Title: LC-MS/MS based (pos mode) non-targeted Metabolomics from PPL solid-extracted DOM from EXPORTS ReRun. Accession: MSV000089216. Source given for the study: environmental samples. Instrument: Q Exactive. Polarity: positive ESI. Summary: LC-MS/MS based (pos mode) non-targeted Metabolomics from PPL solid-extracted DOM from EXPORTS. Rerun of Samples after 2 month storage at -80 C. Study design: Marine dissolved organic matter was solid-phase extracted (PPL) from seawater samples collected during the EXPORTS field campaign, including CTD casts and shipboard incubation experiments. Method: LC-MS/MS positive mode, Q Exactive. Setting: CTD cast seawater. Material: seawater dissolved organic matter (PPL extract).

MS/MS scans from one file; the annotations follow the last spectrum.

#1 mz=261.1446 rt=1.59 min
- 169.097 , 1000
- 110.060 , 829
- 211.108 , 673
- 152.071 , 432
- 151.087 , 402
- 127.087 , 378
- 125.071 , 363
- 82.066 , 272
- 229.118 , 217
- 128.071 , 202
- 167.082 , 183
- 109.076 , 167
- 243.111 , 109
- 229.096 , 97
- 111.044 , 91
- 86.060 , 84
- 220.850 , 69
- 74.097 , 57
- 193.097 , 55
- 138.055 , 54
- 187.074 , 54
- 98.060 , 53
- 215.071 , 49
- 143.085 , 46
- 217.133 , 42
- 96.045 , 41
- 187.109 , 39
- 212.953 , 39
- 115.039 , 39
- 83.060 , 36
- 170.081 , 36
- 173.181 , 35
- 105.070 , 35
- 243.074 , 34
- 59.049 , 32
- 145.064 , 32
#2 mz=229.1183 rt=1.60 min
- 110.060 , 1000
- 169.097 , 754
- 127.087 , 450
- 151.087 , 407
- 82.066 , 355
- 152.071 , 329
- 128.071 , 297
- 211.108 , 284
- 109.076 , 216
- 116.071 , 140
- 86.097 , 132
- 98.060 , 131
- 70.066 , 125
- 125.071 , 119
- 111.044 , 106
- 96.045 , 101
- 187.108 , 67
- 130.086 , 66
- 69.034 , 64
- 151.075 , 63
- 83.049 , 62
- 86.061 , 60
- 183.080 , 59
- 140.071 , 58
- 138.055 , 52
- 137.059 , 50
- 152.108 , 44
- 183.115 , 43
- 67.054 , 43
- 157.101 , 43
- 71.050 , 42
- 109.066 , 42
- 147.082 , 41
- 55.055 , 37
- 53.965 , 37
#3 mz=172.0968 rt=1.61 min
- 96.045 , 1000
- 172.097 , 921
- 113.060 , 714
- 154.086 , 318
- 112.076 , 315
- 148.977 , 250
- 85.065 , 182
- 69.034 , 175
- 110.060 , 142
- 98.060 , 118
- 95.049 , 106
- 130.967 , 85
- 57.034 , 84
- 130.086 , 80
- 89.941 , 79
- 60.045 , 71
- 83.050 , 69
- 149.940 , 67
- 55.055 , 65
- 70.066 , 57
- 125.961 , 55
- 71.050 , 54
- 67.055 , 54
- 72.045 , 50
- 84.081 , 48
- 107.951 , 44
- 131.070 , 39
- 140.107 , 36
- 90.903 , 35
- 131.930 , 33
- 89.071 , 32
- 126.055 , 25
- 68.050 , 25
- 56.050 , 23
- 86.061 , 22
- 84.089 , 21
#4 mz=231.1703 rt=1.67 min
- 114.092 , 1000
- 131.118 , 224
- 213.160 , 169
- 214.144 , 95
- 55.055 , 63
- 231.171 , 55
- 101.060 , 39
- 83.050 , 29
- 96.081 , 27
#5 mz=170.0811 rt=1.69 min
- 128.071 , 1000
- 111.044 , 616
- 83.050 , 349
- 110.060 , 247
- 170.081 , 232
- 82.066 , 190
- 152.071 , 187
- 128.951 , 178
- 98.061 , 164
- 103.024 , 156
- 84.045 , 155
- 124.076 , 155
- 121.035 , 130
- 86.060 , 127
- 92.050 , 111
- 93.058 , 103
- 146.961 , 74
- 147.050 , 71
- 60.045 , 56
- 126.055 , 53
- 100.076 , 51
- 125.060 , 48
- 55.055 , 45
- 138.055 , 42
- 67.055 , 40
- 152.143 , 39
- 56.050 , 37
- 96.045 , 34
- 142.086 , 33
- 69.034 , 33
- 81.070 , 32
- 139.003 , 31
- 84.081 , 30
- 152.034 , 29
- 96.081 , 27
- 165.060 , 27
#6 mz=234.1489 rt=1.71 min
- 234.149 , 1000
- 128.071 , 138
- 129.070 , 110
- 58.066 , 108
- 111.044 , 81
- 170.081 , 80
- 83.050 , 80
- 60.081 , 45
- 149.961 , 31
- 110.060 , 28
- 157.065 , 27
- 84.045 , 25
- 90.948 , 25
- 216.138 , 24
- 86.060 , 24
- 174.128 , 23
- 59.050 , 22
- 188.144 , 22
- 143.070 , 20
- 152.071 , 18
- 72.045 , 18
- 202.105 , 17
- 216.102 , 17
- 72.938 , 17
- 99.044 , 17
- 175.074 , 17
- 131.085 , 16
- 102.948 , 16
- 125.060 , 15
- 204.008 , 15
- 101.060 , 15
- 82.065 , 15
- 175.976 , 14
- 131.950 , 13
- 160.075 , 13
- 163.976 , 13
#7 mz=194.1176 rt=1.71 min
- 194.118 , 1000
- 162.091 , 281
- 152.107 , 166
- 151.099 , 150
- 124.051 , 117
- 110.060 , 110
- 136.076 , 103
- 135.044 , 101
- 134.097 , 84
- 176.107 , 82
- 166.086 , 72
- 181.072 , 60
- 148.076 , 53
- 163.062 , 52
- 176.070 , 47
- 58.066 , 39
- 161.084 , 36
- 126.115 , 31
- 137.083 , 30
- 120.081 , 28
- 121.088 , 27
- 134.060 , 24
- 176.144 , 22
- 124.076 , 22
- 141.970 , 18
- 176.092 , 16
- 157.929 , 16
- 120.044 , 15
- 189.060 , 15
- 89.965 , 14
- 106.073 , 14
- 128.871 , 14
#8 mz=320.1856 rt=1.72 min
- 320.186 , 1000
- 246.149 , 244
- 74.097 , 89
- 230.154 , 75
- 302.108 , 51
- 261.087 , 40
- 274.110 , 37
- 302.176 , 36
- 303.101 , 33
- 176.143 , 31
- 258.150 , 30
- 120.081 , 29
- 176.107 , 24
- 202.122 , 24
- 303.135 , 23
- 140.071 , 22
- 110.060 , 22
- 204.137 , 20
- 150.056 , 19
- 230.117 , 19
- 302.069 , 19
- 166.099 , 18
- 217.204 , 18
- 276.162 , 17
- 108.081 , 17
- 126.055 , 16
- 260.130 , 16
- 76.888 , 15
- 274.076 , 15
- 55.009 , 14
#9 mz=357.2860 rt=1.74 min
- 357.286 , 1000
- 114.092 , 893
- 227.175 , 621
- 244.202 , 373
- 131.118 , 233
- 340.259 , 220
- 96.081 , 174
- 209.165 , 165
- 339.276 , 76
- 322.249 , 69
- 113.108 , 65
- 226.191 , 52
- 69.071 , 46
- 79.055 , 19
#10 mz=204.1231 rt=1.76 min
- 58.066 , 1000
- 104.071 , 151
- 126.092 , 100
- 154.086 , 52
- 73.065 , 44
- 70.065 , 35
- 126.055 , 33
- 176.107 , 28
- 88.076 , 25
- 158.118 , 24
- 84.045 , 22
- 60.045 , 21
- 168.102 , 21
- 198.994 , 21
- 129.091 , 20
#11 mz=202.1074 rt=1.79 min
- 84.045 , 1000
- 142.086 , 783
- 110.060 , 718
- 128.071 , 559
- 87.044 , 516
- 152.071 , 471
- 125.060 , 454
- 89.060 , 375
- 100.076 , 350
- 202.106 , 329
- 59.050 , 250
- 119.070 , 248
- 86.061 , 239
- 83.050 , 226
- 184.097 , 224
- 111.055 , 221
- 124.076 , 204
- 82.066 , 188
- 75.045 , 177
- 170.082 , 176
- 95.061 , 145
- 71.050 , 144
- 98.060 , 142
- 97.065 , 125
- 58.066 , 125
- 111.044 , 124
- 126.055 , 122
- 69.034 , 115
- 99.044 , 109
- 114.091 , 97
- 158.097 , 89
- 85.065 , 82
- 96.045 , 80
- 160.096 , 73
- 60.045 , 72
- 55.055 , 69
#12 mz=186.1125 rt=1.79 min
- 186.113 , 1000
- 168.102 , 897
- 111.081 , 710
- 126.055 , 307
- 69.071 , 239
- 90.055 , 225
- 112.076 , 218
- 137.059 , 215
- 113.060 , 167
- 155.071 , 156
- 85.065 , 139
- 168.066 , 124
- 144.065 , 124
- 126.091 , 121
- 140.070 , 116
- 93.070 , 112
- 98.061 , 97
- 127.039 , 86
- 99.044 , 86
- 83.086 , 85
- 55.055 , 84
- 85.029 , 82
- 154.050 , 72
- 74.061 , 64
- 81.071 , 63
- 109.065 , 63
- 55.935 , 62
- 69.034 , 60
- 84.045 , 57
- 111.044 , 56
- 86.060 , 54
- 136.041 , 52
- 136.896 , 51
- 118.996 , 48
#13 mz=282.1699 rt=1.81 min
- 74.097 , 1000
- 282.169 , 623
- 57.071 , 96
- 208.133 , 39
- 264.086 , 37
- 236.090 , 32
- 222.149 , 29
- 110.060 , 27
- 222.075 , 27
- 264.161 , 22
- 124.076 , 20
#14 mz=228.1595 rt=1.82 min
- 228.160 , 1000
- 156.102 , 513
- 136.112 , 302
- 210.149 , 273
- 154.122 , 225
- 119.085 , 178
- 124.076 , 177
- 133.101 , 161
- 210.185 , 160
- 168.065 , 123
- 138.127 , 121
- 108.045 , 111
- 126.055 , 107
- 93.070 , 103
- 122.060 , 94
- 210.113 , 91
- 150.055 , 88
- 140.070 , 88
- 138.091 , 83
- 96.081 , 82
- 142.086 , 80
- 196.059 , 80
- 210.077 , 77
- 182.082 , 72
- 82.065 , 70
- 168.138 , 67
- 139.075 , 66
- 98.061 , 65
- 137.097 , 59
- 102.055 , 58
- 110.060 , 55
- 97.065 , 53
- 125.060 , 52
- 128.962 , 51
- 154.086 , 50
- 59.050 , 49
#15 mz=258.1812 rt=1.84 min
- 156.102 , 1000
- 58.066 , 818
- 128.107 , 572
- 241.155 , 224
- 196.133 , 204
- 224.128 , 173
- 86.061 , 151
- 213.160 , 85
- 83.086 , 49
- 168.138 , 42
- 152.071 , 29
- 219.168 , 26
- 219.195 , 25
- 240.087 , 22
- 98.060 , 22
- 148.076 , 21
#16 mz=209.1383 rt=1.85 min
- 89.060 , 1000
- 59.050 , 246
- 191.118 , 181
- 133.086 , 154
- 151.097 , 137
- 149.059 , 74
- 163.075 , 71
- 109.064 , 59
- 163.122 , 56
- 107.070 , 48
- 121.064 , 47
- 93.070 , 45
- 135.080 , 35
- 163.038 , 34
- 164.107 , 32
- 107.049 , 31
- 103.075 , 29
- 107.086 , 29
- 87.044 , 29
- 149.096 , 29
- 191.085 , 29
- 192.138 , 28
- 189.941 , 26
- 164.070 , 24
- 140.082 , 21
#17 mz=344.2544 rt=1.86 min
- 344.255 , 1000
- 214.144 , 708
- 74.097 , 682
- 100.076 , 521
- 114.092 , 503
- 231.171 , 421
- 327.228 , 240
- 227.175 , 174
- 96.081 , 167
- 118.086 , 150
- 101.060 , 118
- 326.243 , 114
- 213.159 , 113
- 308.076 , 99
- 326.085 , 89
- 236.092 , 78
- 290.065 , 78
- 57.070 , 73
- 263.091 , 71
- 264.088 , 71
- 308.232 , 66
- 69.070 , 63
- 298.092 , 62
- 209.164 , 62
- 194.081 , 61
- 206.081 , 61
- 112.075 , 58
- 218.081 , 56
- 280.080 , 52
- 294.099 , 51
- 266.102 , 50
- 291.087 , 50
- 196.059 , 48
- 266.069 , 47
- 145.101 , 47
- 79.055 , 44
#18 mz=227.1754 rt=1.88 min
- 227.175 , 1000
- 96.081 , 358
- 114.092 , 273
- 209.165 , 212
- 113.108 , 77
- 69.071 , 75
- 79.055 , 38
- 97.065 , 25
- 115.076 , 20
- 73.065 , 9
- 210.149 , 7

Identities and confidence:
1 (261.1446): Ion C11H21N2O5+, likely [M+H]+ of C11H20N2O5; structure open. Likely class: Organooxygen compounds. Estimated probability 0.99.
Annotated peaks: 74.097 C4H12N+; 82.066 C5H8N+; 86.060 C4H8NO+; 96.045 C5H6NO+; 98.060 C5H8NO+; 109.076 C6H9N2+; 110.060 C6H8NO+; 111.044 C6H7O2+; 125.071 C6H9N2O+; 127.087 C6H11N2O+; 128.071 C6H10NO2+; 138.055 C7H8NO2+; 151.087 C8H11N2O+; 152.071 C8H10NO2+; 167.082 C8H11N2O2+ (C3H10O3 lost); 169.097 C8H13N2O2+ (C3H8O3 lost); 193.097 C10H13N2O2+ (CH8O3 lost); 211.108 C10H15N2O3+ (CH6O2 lost); 243.111 C11H17NO5+•
2 (229.1183): Composition C10H17N2O4+; not identified further.
Annotated peaks: 67.054 C5H7+; 69.034 C4H5O+; 70.066 C4H8N+; 71.050 C4H7O+; 82.066 C5H8N+; 83.049 C5H7O+; 86.061 C4H8NO+; 86.097 C5H12N+; 96.045 C5H6NO+; 98.060 C5H8NO+; 109.066 C7H9O+; 109.076 C6H9N2+; 110.060 C6H8NO+; 111.044 C6H7O2+; 116.071 C5H10NO2+; 125.071 C6H9N2O+; 127.087 C6H11N2O+; 128.071 C6H10NO2+; 130.086 C6H12NO2+ (C4H5NO2 lost); 137.059 C8H9O2+ (C2H8N2O2 lost); 138.055 C7H8NO2+ (C3H9NO2 lost); 140.071 C7H10NO2+ (C3H7NO2 lost); 151.075 C9H11O2+ (CH6N2O2 lost); 151.087 C8H11N2O+ (C2H6O3 lost); 152.071 C8H10NO2+ (C2H7NO2 lost); 152.108 C9H14NO+ (CH3NO3 lost); 169.097 C8H13N2O2+ (C2H4O2 lost); 187.108 C8H15N2O3+ (C2H2O lost); 211.108 C10H15N2O3+ (H2O lost)
3 (172.0968): Composition C8H14NO3+; not identified further.
Annotated peaks: 55.055 C4H7+; 57.034 C3H5O+; 60.045 C2H6NO+; 67.055 C5H7+; 69.034 C4H5O+; 70.066 C4H8N+; 71.050 C4H7O+; 72.045 C3H6NO+; 83.050 C5H7O+ (C3H7NO2 lost); 84.081 C5H10N+ (C3H4O3 lost); 85.065 C5H9O+ (C3H5NO2 lost); 95.049 C6H7O+ (C2H7NO2 lost); 96.045 C5H6NO+ (C3H8O2 lost); 98.060 C5H8NO+ (C3H6O2 lost); 110.060 C6H8NO+ (C2H6O2 lost); 112.076 C6H10NO+ (C2H4O2 lost); 113.060 C6H9O2+ (C2H5NO lost); 130.086 C6H12NO2+ (C2H2O lost); 154.086 C8H12NO2+ (H2O lost); 172.097 precursor
4 (231.1703): Composition C11H23N2O3+; not identified further. Estimated probability 0.96.
Ranked candidates for C11H22N2O3 [M+H]+: 6-(5-hydroxypentanoylamino)hexanamide, NC(=O)CCCCCNC(=O)CCCCO: 0.25; not listed: 0.75
Annotated peaks: 55.055 C4H7+; 114.092 C6H12NO+; 131.118 C6H15N2O+; 213.160 C11H21N2O2+ (H2O lost); 214.144 C11H20NO3+ (NH3 lost); 231.171 precursor
5 (170.0811): Composition C8H12NO3+; not identified further.
Annotated peaks: 55.055 C4H7+; 60.045 C2H6NO+; 67.055 C5H7+; 82.066 C5H8N+ (C3H4O3 lost); 83.050 C5H7O+ (C3H5NO2 lost); 84.045 C4H6NO+ (C4H6O2 lost); 86.060 C4H8NO+ (C4H4O2 lost); 92.050 C6H6N+ (C2H6O3 lost); 93.058 C6H7N+•; 98.061 C5H8NO+ (C3H4O2 lost); 100.076 C5H10NO+ (C3H2O2 lost); 110.060 C6H8NO+ (C2H4O2 lost); 111.044 C6H7O2+ (C2H5NO lost); 124.076 C7H10NO+ (CH2O2 lost); 125.060 C7H9O2+ (CH3NO lost); 126.055 C6H8NO2+ (C2H4O lost); 128.071 C6H10NO2+ (C2H2O lost); 138.055 C7H8NO2+ (CH4O lost); 152.071 C8H10NO2+ (H2O lost); 170.081 precursor
6 (234.1489): Composition C14H20NO2+; not identified further. Estimated probability 0.97.
Annotated peaks: 58.066 C3H8N+; 59.050 C3H7O+; 60.081 C3H10N+; 72.045 C3H6NO+; 82.065 C5H8N+; 83.050 C5H7O+; 84.045 C4H6NO+; 86.060 C4H8NO+; 99.044 C5H7O2+; 101.060 C5H9O2+; 110.060 C6H8NO+; 111.044 C6H7O2+; 125.060 C7H9O2+; 128.071 C6H10NO2+; 129.070 C10H9+; 131.085 C10H11+; 152.071 C8H10NO2+ (C6H10 lost); 157.065 C11H9O+ (C3H11NO lost); 160.075 C10H10NO+ (C4H10O lost); 174.128 C12H16N+ (C2H4O2 lost); 188.144 C13H18N+ (CH2O2 lost); 216.138 C14H18NO+ (H2O lost); 234.149 precursor
7 (194.1176): Composition C11H16NO2+; not identified further. Estimated probability 0.98.
Annotated peaks: 58.066 C3H8N+; 110.060 C6H8NO+ (C5H8O lost); 120.081 C8H10N+ (C3H6O2 lost); 124.076 C7H10NO+ (C4H6O lost); 134.060 C8H8NO+ (C3H8O lost); 134.097 C9H12N+ (C2H4O2 lost); 135.044 C8H7O2+ (C3H9N lost); 136.076 C8H10NO+ (C3H6O lost); 137.083 C8H11NO+•; 148.076 C9H10NO+ (C2H6O lost); 151.099 C9H13NO+•; 152.107 C9H14NO+ (C2H2O lost); 161.084 C10H11NO+•; 162.091 C10H12NO+ (CH4O lost); 166.086 C9H12NO2+ (C2H4 lost); 176.107 C11H14NO+ (H2O lost); 194.118 precursor
8 (320.1856): Composition C18H26NO4+; not identified further.
Annotated peaks: 74.097 C4H12N+; 108.081 C7H10N+; 110.060 C6H8NO+; 120.081 C8H10N+; 126.055 C6H8NO2+; 140.071 C7H10NO2+; 150.056 C8H8NO2+; 176.107 C11H14NO+; 176.143 C12H18N+; 230.154 C15H20NO+ (C3H6O3 lost); 246.149 C15H20NO2+ (C3H6O2 lost); 258.150 C16H20NO2+ (C2H6O2 lost); 302.176 C18H24NO3+ (H2O lost); 320.186 precursor
9 (357.2860): Ion C18H37N4O3+, likely [M+H]+ of C18H36N4O3; structure open. Estimated probability 0.99.
Ranked candidates for C18H36N4O3 [M+H]+: NCCCCCC(=O)NCCCCCC(=O)NCCCCCC(N)=O (in silico): 0.21; not listed: 0.79
Annotated peaks: 69.071 C5H9+; 96.081 C6H10N+; 113.108 C6H13N2+; 114.092 C6H12NO+; 131.118 C6H15N2O+; 209.165 C12H21N2O+; 226.191 C12H24N3O+; 227.175 C12H23N2O2+; 244.202 C12H26N3O2+; 339.276 C18H35N4O2+ (H2O lost); 357.286 precursor
10 (204.1231): Composition C9H18NO4+; not identified further. Estimated probability 1.00.
Annotated peaks: 58.066 C3H8N+; 73.065 C4H9O+; 104.071 C4H10NO2+; 126.092 C7H12NO+ (C2H6O3 lost); 154.086 C8H12NO2+ (CH6O2 lost)
11 (202.1074): Composition C9H16NO4+; not identified further. Estimated probability 1.00.
Annotated peaks: 55.055 C4H7+; 58.066 C3H8N+; 59.050 C3H7O+; 60.045 C2H6NO+; 69.034 C4H5O+; 71.050 C4H7O+; 75.045 C3H7O2+; 82.066 C5H8N+; 83.050 C5H7O+; 84.045 C4H6NO+; 85.065 C5H9O+; 86.061 C4H8NO+; 87.044 C4H7O2+; 89.060 C4H9O2+; 96.045 C5H6NO+; 97.065 C6H9O+; 98.060 C5H8NO+; 99.044 C5H7O2+; 100.076 C5H10NO+; 110.060 C6H8NO+ (C3H8O3 lost); 111.044 C6H7O2+ (C3H9NO2 lost); 114.091 C6H12NO+ (C3H4O3 lost); 119.070 C5H11O3+ (C4H5NO lost); 124.076 C7H10NO+ (C2H6O3 lost); 125.060 C7H9O2+ (C2H7NO2 lost); 126.055 C6H8NO2+ (C3H8O2 lost); 128.071 C6H10NO2+ (C3H6O2 lost); 142.086 C7H12NO2+ (C2H4O2 lost); 152.071 C8H10NO2+ (CH6O2 lost); 160.096 C7H14NO3+ (C2H2O lost); 170.082 C8H12NO3+ (CH4O lost); 184.097 C9H14NO3+ (H2O lost); 202.106 precursor
12 (186.1125): Composition C9H16NO3+; not identified further. Estimated probability 1.00.
Annotated peaks: 55.055 C4H7+; 69.034 C4H5O+; 69.071 C5H9+; 74.061 C3H8NO+; 81.071 C6H9+; 83.086 C6H11+; 84.045 C4H6NO+; 85.029 C4H5O2+; 85.065 C5H9O+; 86.060 C4H8NO+; 90.055 C3H8NO2+ (C6H8O lost); 93.070 C7H9+ (C2H7NO3 lost); 98.061 C5H8NO+ (C4H8O2 lost); 99.044 C5H7O2+ (C4H9NO lost); 109.065 C7H9O+ (C2H7NO2 lost); 111.044 C6H7O2+ (C3H9NO lost); 111.081 C7H11O+ (C2H5NO2 lost); 112.076 C6H10NO+ (C3H6O2 lost); 113.060 C6H9O2+ (C3H7NO lost); 126.055 C6H8NO2+ (C3H8O lost); 126.091 C7H12NO+ (C2H4O2 lost); 127.039 C6H7O3+ (C3H9N lost); 137.059 C8H9O2+ (CH7NO lost); 140.070 C7H10NO2+ (C2H6O lost); 144.065 C6H10NO3+ (C3H6 lost); 155.071 C8H11O3+ (CH5N lost); 168.102 C9H14NO2+ (H2O lost); 186.113 precursor
13 (282.1699): Composition C15H24NO4+; not identified further. Estimated probability 0.99.
Annotated peaks: 57.071 C4H9+; 74.097 C4H12N+; 282.169 precursor
14 (228.1595): Composition C12H22NO3+; not identified further.
Annotated peaks: 59.050 C3H7O+; 82.065 C5H8N+; 93.070 C7H9+; 96.081 C6H10N+; 97.065 C6H9O+; 98.061 C5H8NO+; 102.055 C4H8NO2+; 108.045 C6H6NO+; 110.060 C6H8NO+; 119.085 C9H11+; 122.060 C7H8NO+; 124.076 C7H10NO+; 125.060 C7H9O2+; 126.055 C6H8NO2+; 133.101 C10H13+ (C2H9NO3 lost); 136.112 C9H14N+ (C3H8O3 lost); 137.097 C9H13O+ (C3H9NO2 lost); 138.091 C8H12NO+ (C4H10O2 lost); 139.075 C8H11O2+ (C4H11NO lost); 140.070 C7H10NO2+ (C5H12O lost); 142.086 C7H12NO2+ (C5H10O lost); 154.086 C8H12NO2+ (C4H10O lost); 154.122 C9H16NO+ (C3H6O2 lost); 156.102 C8H14NO2+ (C4H8O lost); 168.138 C10H18NO+ (C2H4O2 lost); 210.149 C12H20NO2+ (H2O lost); 228.160 precursor
15 (258.1812): Composition C12H24N3O3+; not identified further. Likely class: Carboxylic acids and derivatives. Estimated probability 0.99.
Annotated peaks: 58.066 C3H8N+; 83.086 C6H11+; 86.061 C4H8NO+; 128.107 C7H14NO+; 156.102 C8H14NO2+; 168.138 C10H18NO+ (C2H6N2O2 lost); 196.133 C11H18NO2+ (CH6N2O lost); 213.160 C11H21N2O2+ (CH3NO lost); 241.155 C12H21N2O3+ (NH3 lost)
16 (209.1383): Ion C9H21O5+, likely [M+H]+ of C9H20O5; structure open. Estimated probability 0.99.
Ranked candidates for C9H20O5 [M+H]+: 2-[2-[2-(2-hydroxyethoxy)ethoxy]ethoxy]propan-1-ol, CC(CO)OCCOCCOCCO (in silico): 0.05; 1-[2-[2-(2-hydroxyethoxy)ethoxy]ethoxy]propan-1-ol, CCC(O)OCCOCCOCCO: 0.05; 3-[2-[2-(2-hydroxyethoxy)ethoxy]ethoxy]propan-1-ol, OCCCOCCOCCOCCO (in silico): 0.03; not listed: 0.87
Annotated peaks: 59.050 C3H7O+; 89.060 C4H9O2+; 93.070 C7H9+; 107.070 C4H11O3+; 109.064 C7H9O+; 121.064 C8H9O+ (CH12O4 lost); 133.086 C6H13O3+ (C3H8O2 lost); 151.097 C6H15O4+ (C3H6O lost)
17 (344.2544): Ion C17H34N3O4+, likely [M+H]+ of C17H33N3O4; structure open. Estimated probability 0.94.
Ranked candidates for C17H33N3O4 [M+H]+: NCCCCCC(=O)NCCCCCC(=O)NCCCCC(=O)O (in silico): 0.14; CC(C)C(NC(=O)CCCCCNC(=O)CCCCCN)C(=O)O (in silico): 0.03; not listed: 0.83
Annotated peaks: 57.070 C4H9+; 69.070 C5H9+; 74.097 C4H12N+; 79.055 C6H7+; 96.081 C6H10N+; 100.076 C5H10NO+; 101.060 C5H9O2+; 112.075 C6H10NO+; 114.092 C6H12NO+; 118.086 C5H12NO2+; 145.101 C11H13+; 214.144 C11H20NO3+; 231.171 C11H23N2O3+; 327.228 C17H31N2O4+ (NH3 lost); 344.255 precursor
18 (227.1754): Composition C12H23N2O2+; not identified further. Estimated probability 0.99.
Annotated peaks: 69.071 C5H9+; 79.055 C6H7+; 96.081 C6H10N+; 97.065 C6H9O+; 113.108 C6H13N2+; 114.092 C6H12NO+; 115.076 C6H11O2+; 209.165 C12H21N2O+ (H2O lost); 227.175 precursor
